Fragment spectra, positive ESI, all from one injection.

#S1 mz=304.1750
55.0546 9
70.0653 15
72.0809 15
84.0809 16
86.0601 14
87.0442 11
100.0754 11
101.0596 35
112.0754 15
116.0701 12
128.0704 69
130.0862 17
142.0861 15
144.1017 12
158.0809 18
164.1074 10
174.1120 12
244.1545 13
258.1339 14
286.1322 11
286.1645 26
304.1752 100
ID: The ion is C14H26NO6+. Observed at 26 s.
Annotated peaks: m/z 304.1752 precursor; m/z 286.1645 C14H24NO5+ loss of H2O; m/z 258.1339 C12H20NO5+ loss of C2H6O; m/z 244.1545 C12H22NO4+ loss of C2H4O2; m/z 174.1120 C8H16NO3+; m/z 164.1074 C10H14NO+; m/z 158.0809 C7H12NO3+; m/z 144.1017 C7H14NO2+; m/z 142.0861 C7H12NO2+; m/z 130.0862 C6H12NO2+; m/z 128.0704 C6H10NO2+; m/z 116.0701 C5H10NO2+; m/z 112.0754 C6H10NO+; m/z 101.0596 C5H9O2+; m/z 100.0754 C5H10NO+; m/z 87.0442 C4H7O2+; m/z 86.0601 C4H8NO+; m/z 84.0809 C5H10N+; m/z 72.0809 C4H10N+; m/z 70.0653 C4H8N+; m/z 55.0546 C4H7+

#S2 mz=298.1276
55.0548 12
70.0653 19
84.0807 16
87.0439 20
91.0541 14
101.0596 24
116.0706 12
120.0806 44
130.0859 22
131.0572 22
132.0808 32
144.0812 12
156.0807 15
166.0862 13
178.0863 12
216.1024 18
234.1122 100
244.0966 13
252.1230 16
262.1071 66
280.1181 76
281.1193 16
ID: C14H20NO6+; most likely C14H19NO6 as [M+H]+. No structure assigned. Class: Carboxylic acids and derivatives. Observed at 31 s.
Annotated peaks: m/z 280.1181 C14H18NO5+ loss of H2O; m/z 262.1071 C14H16NO4+ loss of 2 H2O; m/z 252.1230 C13H18NO4+ loss of CH2O2; m/z 244.0966 C14H14NO3+ loss of 3 H2O; m/z 234.1122 C13H16NO3+ loss of CH2O2 + H2O; m/z 216.1024 C13H14NO2+ loss of CH6O4; m/z 178.0863 C10H12NO2+; m/z 166.0862 C9H12NO2+; m/z 156.0807 C11H10N+; m/z 144.0812 C10H10N+; m/z 132.0808 C9H10N+; m/z 130.0859 C6H12NO2+; m/z 120.0806 C8H10N+; m/z 116.0706 C5H10NO2+; m/z 101.0596 C5H9O2+; m/z 91.0541 C7H7+; m/z 87.0439 C4H7O2+; m/z 84.0807 C5H10N+; m/z 70.0653 C4H8N+; m/z 55.0548 C4H7+
Ranked candidates for C14H19NO6 [M+H]+: O=C(O)C(Cc1ccccc1)NCC1(O)OCC(O)C1O, p=24%; O=C(O)C(Cc1ccccc1)NCC(=O)C(O)C(O)CO, p=19%; something else, p=57%

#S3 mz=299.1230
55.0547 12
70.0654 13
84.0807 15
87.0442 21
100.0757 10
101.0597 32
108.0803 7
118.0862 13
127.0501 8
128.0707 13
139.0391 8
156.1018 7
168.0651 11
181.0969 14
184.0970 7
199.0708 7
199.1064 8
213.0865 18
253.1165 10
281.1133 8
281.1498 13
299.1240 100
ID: Ion formula probably C13H19N2O6+. This ion alone may not settle the call. Observed at 26 s.
Annotated peaks: m/z 299.1240 precursor; m/z 281.1133 C13H17N2O5+ loss of H2O; m/z 213.0865 C9H13N2O4+ loss of C4H6O2; m/z 199.0708 C8H11N2O4+; m/z 184.0970 C9H14NO3+; m/z 181.0969 C9H13N2O2+; m/z 168.0651 C8H10NO3+; m/z 156.1018 C8H14NO2+; m/z 139.0391 C7H7O3+; m/z 128.0707 C6H10NO2+; m/z 127.0501 C5H7N2O2+; m/z 118.0862 C5H12NO2+; m/z 108.0803 C7H10N+; m/z 101.0597 C5H9O2+; m/z 100.0757 C5H10NO+; m/z 87.0442 C4H7O2+; m/z 84.0807 C5H10N+; m/z 70.0654 C4H8N+; m/z 55.0547 C4H7+

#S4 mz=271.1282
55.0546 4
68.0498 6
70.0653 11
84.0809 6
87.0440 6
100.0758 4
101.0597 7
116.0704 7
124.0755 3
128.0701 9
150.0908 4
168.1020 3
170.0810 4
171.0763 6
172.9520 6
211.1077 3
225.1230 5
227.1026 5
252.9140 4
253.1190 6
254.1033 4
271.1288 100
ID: Ion formula probably C12H19N2O5+. Class: Carboxylic acids and derivatives. Observed at 24 s.
Annotated peaks: m/z 271.1288 precursor; m/z 253.1190 C12H17N2O4+ loss of H2O; m/z 227.1026 C10H15N2O4+ loss of C2H4O; m/z 225.1230 C11H17N2O3+ loss of CH2O2; m/z 211.1077 C10H15N2O3+ loss of C2H4O2; m/z 171.0763 C7H11N2O3+; m/z 170.0810 C8H12NO3+; m/z 168.1020 C9H14NO2+; m/z 150.0908 C9H12NO+; m/z 128.0701 C6H10NO2+; m/z 124.0755 C7H10NO+; m/z 116.0704 C5H10NO2+; m/z 101.0597 C5H9O2+; m/z 100.0758 C5H10NO+; m/z 87.0440 C4H7O2+; m/z 84.0809 C5H10N+; m/z 70.0653 C4H8N+; m/z 68.0498 C4H6N+; m/z 55.0546 C4H7+

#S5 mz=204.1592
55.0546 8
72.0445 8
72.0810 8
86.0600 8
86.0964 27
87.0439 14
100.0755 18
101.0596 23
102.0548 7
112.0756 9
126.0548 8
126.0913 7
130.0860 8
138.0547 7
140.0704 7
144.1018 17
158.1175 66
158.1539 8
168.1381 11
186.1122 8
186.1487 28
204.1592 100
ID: C10H22NO3+; most likely C10H21NO3 as [M+H]+. No structure assigned. Observed at 30 s.
Annotated peaks: m/z 204.1592 precursor; m/z 186.1487 C10H20NO2+ loss of H2O; m/z 168.1381 C10H18NO+ loss of 2 H2O; m/z 158.1539 C9H20NO+ loss of CH2O2; m/z 158.1175 C8H16NO2+ loss of C2H6O; m/z 144.1018 C7H14NO2+ loss of C3H8O; m/z 130.0860 C6H12NO2+ loss of C4H10O; m/z 126.0913 C7H12NO+ loss of C3H10O2; m/z 112.0756 C6H10NO+ loss of C4H12O2; m/z 102.0548 C4H8NO2+; m/z 101.0596 C5H9O2+; m/z 100.0755 C5H10NO+; m/z 87.0439 C4H7O2+; m/z 86.0964 C5H12N+; m/z 86.0600 C4H8NO+; m/z 72.0810 C4H10N+; m/z 72.0445 C3H6NO+; m/z 55.0546 C4H7+

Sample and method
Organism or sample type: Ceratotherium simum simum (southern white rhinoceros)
Instrument: Q Exactive
Sample: method: C18 reverse phase, positive ESI, Q Exactive; extract: methanol-water (1:1); sex: female; material: feces; setting: zoo; latitude and longitude as deposited: 32.88 N, 117.23 W; health: healthy
Data set: SD Zoo - Rhino fecal samples 2019
